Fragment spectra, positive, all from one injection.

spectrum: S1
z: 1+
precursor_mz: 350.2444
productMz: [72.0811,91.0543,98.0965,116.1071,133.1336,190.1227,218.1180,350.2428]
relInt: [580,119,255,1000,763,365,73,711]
label: ["C4H10N+","C7H7+","C6H12N+","C6H14NO+","C6H17N2O+","C12H16NO+ (C7H16N2O2 lost)","C13H16NO2+ (C6H16N2O lost)","C19H32N3O3+ (precursor)"]
ID: C19H32N3O3+; most likely C19H31N3O3 as [M+H]+. No structure assigned. Class: Carboxylic acids and derivatives. Eluted at 2.6 min.

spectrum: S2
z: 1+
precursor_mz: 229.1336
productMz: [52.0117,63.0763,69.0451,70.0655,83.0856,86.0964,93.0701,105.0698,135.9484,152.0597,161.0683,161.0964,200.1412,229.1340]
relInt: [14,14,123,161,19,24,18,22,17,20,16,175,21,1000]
label: [null,null,"C3H5N2+ (C11H12O lost)","C4H8N+ (C10H9NO lost)","C6H11+ (C8H6N2O lost)","C5H12N+ (C9H5NO lost)","C7H9+ (C7H8N2O lost)","C8H9+ (C6H8N2O lost)",null,null,null,"C11H13O+ (C3H4N2 lost)",null,"C14H17N2O+ (precursor)"]
ID: C14H17N2O+; most likely C14H16N2O as [M+H]+. No structure assigned. Eluted at 2.7 min.

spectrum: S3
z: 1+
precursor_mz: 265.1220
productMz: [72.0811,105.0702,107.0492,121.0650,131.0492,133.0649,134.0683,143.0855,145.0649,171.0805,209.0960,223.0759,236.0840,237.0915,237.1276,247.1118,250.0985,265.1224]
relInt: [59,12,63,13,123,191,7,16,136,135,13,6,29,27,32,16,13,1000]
label: [null,"C8H9+ (C10H8O2 lost)","C7H7O+ (C11H10O lost)","C8H9O+ (C10H8O lost)","C9H7O+ (C9H10O lost)","C9H9O+ (C9H8O lost)",null,"C11H11+ (C7H6O2 lost)","C10H9O+ (C8H8O lost)","C12H11O+ (C6H6O lost)","C15H13O+ (C3H4O lost)",null,"C16H12O2+•","C16H13O2+ (C2H4 lost)","C17H17O+ (CO lost)","C18H15O+ (H2O lost)",null,"C18H17O2+ (precursor)"]
ID: The ion is C18H17O2+. Eluted at 2.8 min.

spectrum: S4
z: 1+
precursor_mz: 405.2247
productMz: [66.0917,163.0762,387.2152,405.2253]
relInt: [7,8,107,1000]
label: [null,"C10H11O2+","C21H32NaO5+ (H2O lost)","C21H34NaO6+ (precursor)"]
ID: The ion is C21H34NaO6+. Eluted at 2.8 min.
Candidates for C21H34O6 [M+Na]+, with the chance of each: Stemphyloxin I, CCC(CO)C1C(C)(O)C(=O)C2CC(C)(O)CC(C)C2C1(C)C(=O)C=CO (35%); Bicycloalternarene B, CC(=CCCC(C)(O)C1CC2=C(CCC(O)C2=O)O1)CCC(O)C(C)(C)O (7%); Bicycloalternarene A, CC(C)=CCCC(C)(O)C(O)CCC(C)(O)C1CC2=C(CCC(O)C2=O)O1 (6%); not listed (52%)

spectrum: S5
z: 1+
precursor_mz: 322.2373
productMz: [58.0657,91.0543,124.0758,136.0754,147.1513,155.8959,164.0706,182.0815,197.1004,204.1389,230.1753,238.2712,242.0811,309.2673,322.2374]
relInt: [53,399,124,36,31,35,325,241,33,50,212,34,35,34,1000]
label: ["C3H8N+","C7H7+","C7H10NO+ (C12H22O2 lost)","C8H10NO+ (C11H22O2 lost)",null,null,"C9H10NO2+ (C10H22O lost)","C9H12NO3+ (C10H20 lost)",null,"C13H18NO+ (C6H14O2 lost)","C12H24NO3+ (C7H8 lost)",null,null,null,"C19H32NO3+ (precursor)"]
ID: C19H32NO3+; most likely C19H32NO3 as [M]+. No structure assigned. Eluted at 2.8 min.
Candidates for C19H32NO3 [M]+, with the chance of each: C[N+](C)(CCCCCCCCC(O)C(=O)O)Cc1ccccc1 (in silico) (20%); not listed (80%)

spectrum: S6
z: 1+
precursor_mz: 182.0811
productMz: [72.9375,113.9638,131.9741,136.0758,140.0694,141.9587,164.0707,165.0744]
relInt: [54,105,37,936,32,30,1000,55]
label: [null,null,null,"C8H10NO+ (CH2O2 lost)",null,null,"C9H10NO2+ (H2O lost)",null]
ID: C9H12NO3+; most likely C9H11NO3 as [M+H]+. No structure assigned. Eluted at 2.8 min.

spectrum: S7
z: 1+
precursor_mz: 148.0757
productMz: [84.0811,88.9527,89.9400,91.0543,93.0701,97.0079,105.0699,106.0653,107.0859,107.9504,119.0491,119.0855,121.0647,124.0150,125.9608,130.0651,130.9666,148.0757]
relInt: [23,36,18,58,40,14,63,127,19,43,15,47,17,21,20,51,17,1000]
label: [null,null,null,"C7H7+ (C2H3NO lost)","C7H9+ (C2HNO lost)",null,"C8H9+ (HNCO lost)","C7H8N+ (C2H2O lost)",null,null,"C8H7O+ (CH3N lost)",null,"C8H9O+ (HCN lost)",null,null,"C9H8N+ (H2O lost)",null,"C9H10NO+ (precursor)"]
ID: The ion is C9H10NO+. Eluted at 3.0 min.
Candidates for C9H9NO [M+H]+, with the chance of each: O=C1CCc2ccccc2N1 (38%); 2,3-dihydro-1H-quinolin-4-one, O=C1CCNc2ccccc21 (5%); not listed (57%)

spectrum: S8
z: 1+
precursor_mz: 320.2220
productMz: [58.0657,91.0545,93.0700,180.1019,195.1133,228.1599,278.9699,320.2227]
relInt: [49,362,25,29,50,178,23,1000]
label: ["C3H8N+","C7H7+","C7H9+","C10H14NO2+ (C9H16O lost)",null,"C12H22NO3+ (C7H8 lost)",null,"C19H30NO3+ (precursor)"]
ID: The ion is C19H30NO3+. Eluted at 3.0 min.

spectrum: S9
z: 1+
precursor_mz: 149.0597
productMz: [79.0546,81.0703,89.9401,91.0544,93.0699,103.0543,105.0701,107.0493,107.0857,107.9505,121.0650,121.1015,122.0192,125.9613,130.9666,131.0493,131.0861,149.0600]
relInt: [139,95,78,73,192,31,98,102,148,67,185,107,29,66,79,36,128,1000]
label: ["C6H7+ (C3H2O2 lost)",null,null,"C7H7+ (C2H2O2 lost)","C7H9+ (C2O2 lost)","C8H7+ (CH2O2 lost)","C8H9+ (CO2 lost)","C7H7O+ (C2H2O lost)",null,null,"C8H9O+ (CO lost)",null,null,null,null,"C9H7O+ (H2O lost)",null,"C9H9O2+ (precursor)"]
ID: The ion is C9H9O2+. Eluted at 3.1 min.

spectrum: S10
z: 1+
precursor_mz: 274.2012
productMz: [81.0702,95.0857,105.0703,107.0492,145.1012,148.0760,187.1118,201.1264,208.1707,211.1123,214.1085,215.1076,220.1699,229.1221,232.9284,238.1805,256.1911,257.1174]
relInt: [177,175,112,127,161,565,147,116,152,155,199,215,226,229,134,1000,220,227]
label: ["C6H9+ (C8H19NO4 lost)","C7H11+ (C7H17NO4 lost)","C8H9+ (C6H19NO4 lost)","C7H7O+ (C7H21NO3 lost)","C11H13+ (C3H15NO4 lost)","C9H10NO+ (C5H18O3 lost)",null,null,"C13H22NO+ (CH6O3 lost)",null,null,null,"C14H22NO+ (3 H2O lost)",null,null,"C14H24NO2+ (2 H2O lost)","C14H26NO3+ (H2O lost)",null]
ID: The ion is C14H28NO4+. Eluted at 3.1 min.

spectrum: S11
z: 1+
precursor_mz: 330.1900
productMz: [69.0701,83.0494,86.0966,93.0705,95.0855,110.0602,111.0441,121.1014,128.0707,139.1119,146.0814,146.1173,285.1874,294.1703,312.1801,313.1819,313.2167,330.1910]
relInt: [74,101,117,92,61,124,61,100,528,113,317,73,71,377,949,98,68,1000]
label: ["C5H9+","C5H7O+","C5H12N+","C7H9+","C7H11+","C6H8NO+","C6H7O2+","C9H13+","C6H10NO2+","C9H15O+ (C7H13NO5 lost)","C6H12NO3+ (C10H16O3 lost)","C7H16NO2+ (C9H12O4 lost)",null,"C16H24NO4+ (2 H2O lost)","C16H26NO5+ (H2O lost)",null,null,"C16H28NO6+ (precursor)"]
ID: Formula C16H27NO6 ([M+H]+), rings plus double bonds: 4. No structure assigned. Eluted at 3.2 min.

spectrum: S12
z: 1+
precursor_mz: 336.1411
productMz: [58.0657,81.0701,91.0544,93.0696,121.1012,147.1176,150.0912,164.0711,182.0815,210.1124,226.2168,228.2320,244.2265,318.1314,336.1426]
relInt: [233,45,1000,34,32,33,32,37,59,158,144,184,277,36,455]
label: ["C3H8N+","C6H9+","C7H7+",null,null,null,null,null,"C9H12NO3+ (C6H11NaO3 lost)","C11H16NO3+ (C4H7NaO3 lost)",null,null,null,null,"C15H23NNaO6+ (precursor)"]
ID: The ion is C15H23NNaO6+. This ion alone may not settle the call. Eluted at 3.3 min.

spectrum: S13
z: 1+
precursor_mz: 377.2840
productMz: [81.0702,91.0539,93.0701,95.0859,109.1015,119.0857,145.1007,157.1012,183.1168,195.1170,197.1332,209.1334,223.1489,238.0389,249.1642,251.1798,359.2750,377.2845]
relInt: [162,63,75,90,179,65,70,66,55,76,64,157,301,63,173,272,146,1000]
label: ["C6H9+","C7H7+","C7H9+","C7H11+","C8H13+","C9H11+","C11H13+","C12H13+","C14H15+ (C13H22O lost)","C15H15+ (C12H22O lost)","C15H17+ (C12H20O lost)","C16H17+ (C11H20O lost)","C17H19+ (C10H18O lost)",null,"C19H21+ (C8H16O lost)","C19H23+ (C8H14O lost)","C27H35+ (H2O lost)","C27H37O+ (precursor)"]
ID: The ion is C27H37O+. Class: Steroids and steroid derivatives. Eluted at 3.4 min.

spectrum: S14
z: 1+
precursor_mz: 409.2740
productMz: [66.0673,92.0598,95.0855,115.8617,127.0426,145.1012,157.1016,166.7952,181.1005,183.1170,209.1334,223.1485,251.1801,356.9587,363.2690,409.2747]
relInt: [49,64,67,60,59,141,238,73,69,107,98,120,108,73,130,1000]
label: [null,null,"C7H11+",null,null,"C11H13+","C12H13+",null,"C14H13+","C14H15+","C16H17+","C17H19+ (C10H18O3 lost)","C19H23+ (C8H14O3 lost)",null,"C26H35O+ (CH2O2 lost)","C27H37O3+ (precursor)"]
ID: The ion is C27H37O3+. Eluted at 3.5 min.

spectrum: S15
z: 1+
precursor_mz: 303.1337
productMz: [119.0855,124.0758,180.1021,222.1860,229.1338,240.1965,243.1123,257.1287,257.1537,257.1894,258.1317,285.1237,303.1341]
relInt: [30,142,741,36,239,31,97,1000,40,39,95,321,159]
label: [null,"C7H10NO+ (C9H9NO3 lost)","C10H14NO2+ (C6H5NO2 lost)",null,"C14H17N2O+ (C2H2O3 lost)",null,"C14H15N2O2+ (C2H4O2 lost)","C15H17N2O2+ (CH2O2 lost)",null,null,null,"C16H17N2O3+ (H2O lost)","C16H19N2O4+ (precursor)"]
ID: C16H19N2O4+; most likely C16H18N2O4 as [M+H]+. No structure assigned. Eluted at 3.6 min.
Candidates for C16H18N2O4 [M+H]+, with the chance of each: C=CC1=C(C)C(=CC2=C(C)C(CCC(=O)O)C(=O)N2)NC1=O (17%); not listed (83%)

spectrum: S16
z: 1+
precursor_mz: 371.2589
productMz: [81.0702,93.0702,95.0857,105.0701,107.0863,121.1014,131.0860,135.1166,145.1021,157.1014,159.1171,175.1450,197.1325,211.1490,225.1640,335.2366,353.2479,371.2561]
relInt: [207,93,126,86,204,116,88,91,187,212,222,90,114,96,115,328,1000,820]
label: ["C6H9+","C7H9+","C7H11+","C8H9+","C8H11+","C9H13+","C10H11+","C10H15+","C11H13+","C12H13+","C12H15+",null,"C15H17+ (C9H18O3 lost)","C16H19+ (C8H16O3 lost)","C17H21+ (C7H14O3 lost)","C24H31O+ (2 H2O lost)","C24H33O2+ (H2O lost)","C24H35O3+ (precursor)"]
ID: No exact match. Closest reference: Muricholic acid, CC(CCC(=O)O)C1CCC2C3C(O)C(O)C4CC(O)CCC4(C)C3CCC12C ([M+H-2H2O]+ 373.2737), shifted by -2.0157 (-H2). Ion formula C24H35O3+. Treat the relationship as a lead only. Eluted at 3.6 min.

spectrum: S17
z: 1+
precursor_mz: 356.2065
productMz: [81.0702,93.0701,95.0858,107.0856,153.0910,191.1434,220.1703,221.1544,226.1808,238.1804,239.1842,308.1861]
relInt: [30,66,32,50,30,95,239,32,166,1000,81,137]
label: [null,"C7H9+",null,"C8H11+",null,"C13H19O+ (C5H11NO5 lost)","C14H22NO+ (C4H8O5 lost)",null,"C13H24NO2+ (C5H6O4 lost)","C14H24NO2+ (C4H6O4 lost)",null,"C17H26NO4+ (CH4O2 lost)"]
ID: Ion formula probably C18H30NO6+. Eluted at 3.6 min.

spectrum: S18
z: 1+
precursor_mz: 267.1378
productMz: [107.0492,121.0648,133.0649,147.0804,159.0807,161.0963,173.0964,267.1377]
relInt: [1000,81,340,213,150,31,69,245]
label: ["C7H7O+ (C11H12O lost)","C8H9O+ (C10H10O lost)","C9H9O+ (C9H10O lost)","C10H11O+ (C8H8O lost)","C11H11O+ (C7H8O lost)",null,"C12H13O+ (C6H6O lost)","C18H19O2+ (precursor)"]
ID: The ion is C18H19O2+. Eluted at 3.7 min.

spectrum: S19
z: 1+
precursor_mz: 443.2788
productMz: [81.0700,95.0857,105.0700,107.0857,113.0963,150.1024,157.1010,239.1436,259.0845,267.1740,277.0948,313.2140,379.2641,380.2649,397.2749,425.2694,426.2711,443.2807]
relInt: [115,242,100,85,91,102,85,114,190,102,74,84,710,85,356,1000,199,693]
label: ["C6H9+","C7H11+","C8H9+","C8H11+","C7H13O+",null,"C12H13+","C17H19O+",null,"C19H23O+ (C8H16O4 lost)",null,null,"C26H35O2+ (CH2O2 + H2O lost)",null,"C26H37O3+ (CH2O2 lost)","C27H37O4+ (H2O lost)",null,"C27H39O5+ (precursor)"]
ID: The ion is C27H39O5+. Eluted at 3.7 min.

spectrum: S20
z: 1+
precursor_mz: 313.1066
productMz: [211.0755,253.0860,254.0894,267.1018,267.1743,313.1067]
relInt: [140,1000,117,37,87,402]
label: ["C14H11O2+ (C4H6O3 lost)","C16H13O3+ (C2H4O2 lost)",null,null,null,"C18H17O5+ (precursor)"]
ID: Ion formula probably C18H17O5+. Eluted at 3.9 min.

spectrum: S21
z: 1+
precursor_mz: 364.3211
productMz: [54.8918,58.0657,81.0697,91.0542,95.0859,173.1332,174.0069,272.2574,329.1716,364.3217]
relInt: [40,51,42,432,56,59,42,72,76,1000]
label: [null,"C3H8N+","C6H9+","C7H7+","C7H11+","C13H17+ (C10H25NO2 lost)",null,null,null,"C23H42NO2+ (precursor)"]
ID: C23H42NO2+; most likely C23H42NO2 as [M]+. No structure assigned. Class: Benzene and substituted derivatives. Eluted at 3.9 min.
Candidates for C23H42NO2 [M]+, with the chance of each: benzoxonium chloride, CCCCCCCCCCCC[N+](CCO)(CCO)Cc1ccccc1 (20%); C[N+](C)(CCCCCCCCCCCCC(O)CO)Cc1ccccc1 (in silico) (13%); not listed (67%)

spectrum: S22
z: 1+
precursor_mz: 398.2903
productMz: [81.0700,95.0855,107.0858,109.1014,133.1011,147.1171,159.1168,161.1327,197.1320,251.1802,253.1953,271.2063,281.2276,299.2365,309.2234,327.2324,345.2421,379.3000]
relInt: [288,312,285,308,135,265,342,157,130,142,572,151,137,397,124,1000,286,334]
label: ["C6H9+","C7H11+","C8H11+","C8H13+","C10H13+","C11H15+","C12H15+","C12H17+","C15H17+","C19H23+ (C3H17NO5 lost)","C19H25+ (C3H15NO5 lost)","C19H27O+ (C3H13NO4 lost)","C21H29+ (CH11NO5 lost)","C21H31O+ (CH9NO4 lost)",null,"C22H31O2+ (H9NO3 lost)","C22H33O3+ (2 H2O + NH3 lost)",null]
ID: C22H40NO5+; most likely C22H36O5 as [M+NH4]+. No structure assigned. Class: Steroids and steroid derivatives. Eluted at 4.0 min.
Candidates for C22H36O5 [M+NH4]+, with the chance of each: Dinorhyocholic acid, CC(C(=O)O)C1CCC2C3C(O)C(O)C4CC(O)CCC4(C)C3CCC12C (11%); Dinoravicholic acid, CC(C(=O)O)C1C(O)CC2C3C(O)CC4CC(O)CCC4(C)C3CCC21C (7%); CC(C(=O)O)C1CCC2C3CCC4CC(O)(O)CCC4(C)C3CC(O)C12C (4%); not listed (78%)

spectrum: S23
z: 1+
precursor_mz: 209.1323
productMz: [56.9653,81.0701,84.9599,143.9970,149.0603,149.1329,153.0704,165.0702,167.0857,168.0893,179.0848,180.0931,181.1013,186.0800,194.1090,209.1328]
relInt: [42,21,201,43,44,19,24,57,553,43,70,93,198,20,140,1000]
label: [null,null,null,null,null,null,"C12H9+ (C4H8 lost)","C13H9+ (C3H8 lost)","C13H11+ (C3H6 lost)",null,"C14H11+ (C2H6 lost)","C14H12+•","C14H13+ (C2H4 lost)",null,"C15H14+•","C16H17+ (precursor)"]
ID: The ion is C16H17+. Eluted at 4.1 min.

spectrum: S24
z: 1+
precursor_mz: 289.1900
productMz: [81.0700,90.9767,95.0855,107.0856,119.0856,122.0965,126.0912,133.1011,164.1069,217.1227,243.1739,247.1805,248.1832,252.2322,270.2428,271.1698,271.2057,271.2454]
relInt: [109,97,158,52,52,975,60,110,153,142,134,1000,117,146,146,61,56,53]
label: ["C6H9+",null,"C7H11+ (C10H14N2O2 lost)","C8H11+ (C9H14N2O2 lost)","C9H11+ (C8H14N2O2 lost)","C8H12N+ (C9H13NO2 lost)","C7H12NO+ (C10H13NO lost)","C10H13+ (C7H12N2O2 lost)","C10H14NO+ (C7H11NO lost)","C14H17O2+ (C3H8N2 lost)",null,"C15H23N2O+ (C2H2O lost)",null,null,null,null,null,null]
ID: The ion is C17H25N2O2+. Eluted at 4.1 min.

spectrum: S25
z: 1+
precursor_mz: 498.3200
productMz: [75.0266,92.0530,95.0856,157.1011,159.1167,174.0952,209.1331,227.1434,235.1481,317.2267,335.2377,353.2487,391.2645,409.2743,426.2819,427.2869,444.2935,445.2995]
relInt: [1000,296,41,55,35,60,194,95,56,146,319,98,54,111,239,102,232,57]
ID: No confident match or formula. Eluted at 4.2 min.

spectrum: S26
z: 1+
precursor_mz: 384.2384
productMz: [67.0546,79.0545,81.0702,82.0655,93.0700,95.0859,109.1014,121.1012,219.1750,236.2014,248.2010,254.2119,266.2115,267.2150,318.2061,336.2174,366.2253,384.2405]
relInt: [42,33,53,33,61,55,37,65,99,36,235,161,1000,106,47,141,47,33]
label: ["C5H7+",null,"C6H9+",null,"C7H9+","C7H11+",null,"C9H13+","C15H23O+ (C5H11NO5 lost)",null,"C16H26NO+ (C4H8O5 lost)","C15H28NO2+ (C5H6O4 lost)","C16H28NO2+ (C4H6O4 lost)",null,"C19H28NO3+ (CH6O3 lost)","C19H30NO4+ (CH4O2 lost)",null,"C20H34NO6+ (precursor)"]
ID: Ion formula probably C20H34NO6+. Eluted at 4.2 min.

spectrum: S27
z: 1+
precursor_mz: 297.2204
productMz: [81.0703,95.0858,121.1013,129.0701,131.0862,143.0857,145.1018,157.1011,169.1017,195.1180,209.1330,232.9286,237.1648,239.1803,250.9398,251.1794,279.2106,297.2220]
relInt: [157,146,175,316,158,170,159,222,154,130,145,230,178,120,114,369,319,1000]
label: ["C6H9+","C7H11+","C9H13+ (C12H16O lost)","C10H9+ (C11H20O lost)","C10H11+ (C11H18O lost)","C11H11+ (C10H18O lost)","C11H13+ (C10H16O lost)","C12H13+ (C9H16O lost)","C13H13+ (C8H16O lost)","C15H15+ (C6H14O lost)","C16H17+ (C5H12O lost)",null,"C18H21+ (C3H8O lost)","C18H23+ (C3H6O lost)",null,"C19H23+ (C2H6O lost)","C21H27+ (H2O lost)","C21H29O+ (precursor)"]
ID: The ion is C21H29O+. Class: Steroids and steroid derivatives. Eluted at 4.3 min.

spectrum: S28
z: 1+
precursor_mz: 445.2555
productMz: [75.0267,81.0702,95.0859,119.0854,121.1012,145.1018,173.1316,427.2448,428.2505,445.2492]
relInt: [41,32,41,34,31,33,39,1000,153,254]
label: [null,null,"C7H11+",null,null,null,null,"C24H36NaO5+ (H2O lost)",null,null]
ID: C24H38NaO6+; most likely C24H38O6 as [M+Na]+. No structure assigned. Eluted at 4.8 min.

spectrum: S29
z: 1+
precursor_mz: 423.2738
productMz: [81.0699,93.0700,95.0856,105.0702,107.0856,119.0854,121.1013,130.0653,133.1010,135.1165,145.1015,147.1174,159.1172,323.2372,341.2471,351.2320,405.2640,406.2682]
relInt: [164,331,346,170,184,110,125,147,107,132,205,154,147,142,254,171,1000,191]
label: ["C6H9+","C7H9+","C7H11+","C8H9+","C8H11+","C9H11+","C9H13+",null,"C10H13+","C10H15+","C11H13+","C11H15+","C12H15+","C23H31O+ (CH8O5 lost)","C23H33O2+ (CH6O4 lost)","C24H31O2+ (H8O4 lost)","C24H37O5+ (H2O lost)",null]
ID: C24H39O6+; most likely C24H38O6 as [M+H]+. No structure assigned. Eluted at 4.8 min.

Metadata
Source: Rattus norvegicus
MS platform: Q Exactive
Preparation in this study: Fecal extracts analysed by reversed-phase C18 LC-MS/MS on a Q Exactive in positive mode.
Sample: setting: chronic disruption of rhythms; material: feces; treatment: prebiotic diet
Title: ONR Primary - Rat - fecal
